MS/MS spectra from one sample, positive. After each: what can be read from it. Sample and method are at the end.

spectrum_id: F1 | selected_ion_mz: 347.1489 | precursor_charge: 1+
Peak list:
241.1228 | 0.26 (C16H17O2+ (C3H6O4 lost))
255.1382 | 0.38 (C17H19O2+ (C2H4O4 lost))
283.1333 | 0.50 (C18H19O3+ (CH2O2 + H2O lost))
283.1695 | 0.25
301.1436 | 0.49 (C18H21O4+ (CH2O2 lost))
301.1800 | 0.25
311.1281 | 0.24 (C19H19O4+ (2 H2O lost))
329.1389 | 0.56 (C19H21O5+ (H2O lost))
329.1758 | 0.32
347.1492 | 1.00 (precursor)
Assignment: The ion is C19H23O6+. Retention 5.8 min.

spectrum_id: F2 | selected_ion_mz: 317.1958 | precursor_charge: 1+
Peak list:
83.0497 | 0.22 (C5H7O+)
101.0602 | 0.83 (C5H9O2+)
107.0859 | 0.13 (C8H11+)
111.0444 | 1.00 (C6H7O2+)
129.0548 | 0.78 (C6H9O3+ (C10H20O3 lost))
135.1169 | 0.49 (C10H15+ (C6H14O6 lost))
147.0652 | 0.52 (C6H11O4+ (C10H18O2 lost))
153.1274 | 0.72 (C10H17O+ (C6H12O5 lost))
171.1380 | 0.39 (C10H19O2+ (C6H10O4 lost))
281.1754 | 0.15 (C16H25O4+ (2 H2O lost))
Assignment: Ion C16H29O6+, likely [M+H]+ of C16H28O6; structure open. Retention 8.5 min.

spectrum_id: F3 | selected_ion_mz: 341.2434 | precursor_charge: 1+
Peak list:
95.0862 | 0.08 (C7H11+)
107.0859 | 0.07 (C8H11+)
109.1015 | 0.10 (C8H13+)
154.1227 | 1.00 (C9H16NO+ (C9H17NO3 lost))
171.1493 | 0.53 (C9H19N2O+ (C9H14O3 lost))
231.1379 | 0.08 (C15H19O2+ (C3H14N2O2 lost))
259.1335 | 0.07
277.1442 | 0.08
306.1415 | 0.11
324.1516 | 0.13
Assignment: Tentative composition C18H33N2O4+. Retention 6.7 min.

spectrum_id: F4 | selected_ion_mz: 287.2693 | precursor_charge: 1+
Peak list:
226.2165 | 1.00 (C14H28NO+ (C2H7NO lost))
270.2427 | 0.13 (C16H32NO2+ (NH3 lost))
287.2692 | 0.19 (precursor)
Assignment: Ion C16H35N2O2+, likely [M+H]+ of C16H34N2O2; structure open. Retention 8.3 min.
Chance of each structure for C16H34N2O2 [M+H]+: 0.23 N-[2-(2-hydroxyethylamino)ethyl]dodecanamide, CCCCCCCCCCCC(=O)NCCNCCO | 0.77 not listed

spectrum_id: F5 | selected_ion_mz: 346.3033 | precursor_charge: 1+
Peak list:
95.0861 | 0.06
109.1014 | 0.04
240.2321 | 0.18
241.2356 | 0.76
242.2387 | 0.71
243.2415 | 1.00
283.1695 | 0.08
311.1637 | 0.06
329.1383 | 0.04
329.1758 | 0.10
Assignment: No annotation. Retention 8.6 min.

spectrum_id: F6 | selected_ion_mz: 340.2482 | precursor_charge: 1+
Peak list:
93.0703 | 0.16 (C7H9+)
95.0860 | 1.00 (C7H11+)
121.1014 | 0.18 (C9H13+)
133.1014 | 0.14 (C10H13+)
181.1226 | 0.14 (C11H17O2+ (C8H17NO2 lost))
209.1180 | 0.18 (C12H17O3+ (C7H17NO lost))
229.1583 | 0.14
277.2169 | 0.25 (C18H29O2+ (CH5NO2 lost))
287.1990 | 0.38
305.2109 | 0.83
Assignment: Ion C19H34NO4+, likely [M+NH4]+ of C19H30O4; structure open. Retention 9.8 min.

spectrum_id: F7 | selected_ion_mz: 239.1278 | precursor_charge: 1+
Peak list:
123.0444 | 0.26 (C7H7O2+ (C6H12O2 lost))
137.0598 | 0.21 (C8H9O2+ (C5H10O2 lost))
165.0547 | 1.00 (C9H9O3+ (C4H10O lost))
179.1067 | 0.32 (C11H15O2+ (C2H4O2 lost))
183.0653 | 0.26 (C9H11O4+ (C4H8 lost))
193.1224 | 0.06 (C12H17O2+ (CH2O2 lost))
221.1169 | 0.07
239.1275 | 0.04 (precursor)
Assignment: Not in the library, but it fragments like 1-[3-hydroxy-2-(2-hydroxypropan-2-yl)-2,3-dihydro-1-benzofuran-5-yl]ethanone (CC(=O)c1ccc2c(c1)C(O)C(C(C)(C)O)O2) offset by +2.0157 = +H2. That gives C13H18O4 ([M+H]+). The scaffold is a hypothesis. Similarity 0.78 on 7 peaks. Retention 8.2 min.

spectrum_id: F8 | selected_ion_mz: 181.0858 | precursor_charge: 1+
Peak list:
111.0445 | 0.13 (C6H7O2+ (C4H6O lost))
121.0650 | 0.06 (C8H9O+ (C2H4O2 lost))
121.1014 | 0.08
125.0235 | 0.19 (C6H5O3+ (C4H8 lost))
126.0315 | 0.09
135.0806 | 0.16 (C9H11O+ (CH2O2 lost))
139.0391 | 1.00 (C7H7O3+ (C3H6 lost))
153.0549 | 0.06 (C8H9O3+ (C2H4 lost))
163.0754 | 0.62 (C10H11O2+ (H2O lost))
181.0857 | 0.45 (precursor)
Assignment: The ion is C10H13O3+. Retention 8.9 min.

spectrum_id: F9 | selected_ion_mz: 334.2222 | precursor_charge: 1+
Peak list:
83.0497 | 0.17 (C5H7O+)
101.0601 | 0.69 (C5H9O2+)
111.0444 | 1.00 (C6H7O2+)
129.0548 | 0.99 (C6H9O3+)
135.1169 | 0.53 (C10H15+ (C6H17NO6 lost))
147.0652 | 0.67 (C6H11O4+ (C10H21NO2 lost))
153.1274 | 0.85 (C10H17O+ (C6H15NO5 lost))
171.1379 | 0.83 (C10H19O2+ (C6H13NO4 lost))
281.1748 | 0.35 (C16H25O4+ (2 H2O + NH3 lost))
299.1890 | 0.33
Assignment: Ion C16H32NO6+, likely [M+NH4]+ of C16H28O6; structure open. Retention 8.5 min.
Chance of each structure for C16H28O6 [M+NH4]+: 0.17 O=C(O)CCCCCCCCCOC(=O)CCCCC(=O)O (in silico) | 0.83 not listed

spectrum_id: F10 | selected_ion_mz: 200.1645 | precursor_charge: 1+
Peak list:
81.0705 | 0.94 (C6H9+ (C5H13NO2 lost))
85.0654 | 0.47 (C5H9O+ (C6H13NO lost))
95.0861 | 1.00 (C7H11+ (C4H11NO2 lost))
105.0703 | 0.15 (C8H9+ (C3H13NO2 lost))
119.0858 | 0.13 (C9H11+ (C2H11NO2 lost))
121.1014 | 0.12 (C9H13+ (C2H9NO2 lost))
123.1171 | 0.15 (C9H15+ (C2H7NO2 lost))
147.1169 | 0.51 (C11H15+ (2 H2O + NH3 lost))
165.1275 | 0.34 (C11H17O+ (H2O + NH3 lost))
183.1382 | 0.16 (C11H19O2+ (NH3 lost))
Assignment: The ion is C11H22NO2+. Retention 7.7 min.

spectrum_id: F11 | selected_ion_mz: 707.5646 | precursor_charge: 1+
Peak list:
126.0527 | 0.14 (C4H9NNaO2+)
240.2314 | 0.13
262.2136 | 0.16 (C12H28N3O3+)
307.2724 | 0.19
365.2774 | 1.00 (C16H37N4O5+)
Assignment: The ion is C38H76N4NaO6+. Likely class: Carboxylic acids and derivatives. Retention 8.6 min.

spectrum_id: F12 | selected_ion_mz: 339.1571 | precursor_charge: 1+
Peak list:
95.0861 | 0.06 (C7H11+)
105.0702 | 0.06 (C8H9+)
145.1012 | 0.07 (C11H13+ (C8H11NaO4 lost))
165.0157 | 0.14 (C6H6NaO4+ (C13H18 lost))
171.1170 | 0.07 (C13H15+ (C6H9NaO4 lost))
183.1167 | 0.06 (C14H15+ (C5H9NaO4 lost))
187.1122 | 0.06 (C13H15O+ (C6H9NaO3 lost))
257.1534 | 0.06
303.1931 | 0.05
339.1567 | 1.00 (precursor)
Assignment: The ion is C19H24NaO4+. This ion alone may not settle the call. Retention 9.5 min.

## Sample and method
Source given for the study: environmental samples
Instrument: Q Exactive
Preparation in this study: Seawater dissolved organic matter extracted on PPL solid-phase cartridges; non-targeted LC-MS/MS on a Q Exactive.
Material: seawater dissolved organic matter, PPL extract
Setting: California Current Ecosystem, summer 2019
Extract: PPL solid-phase extraction
Title: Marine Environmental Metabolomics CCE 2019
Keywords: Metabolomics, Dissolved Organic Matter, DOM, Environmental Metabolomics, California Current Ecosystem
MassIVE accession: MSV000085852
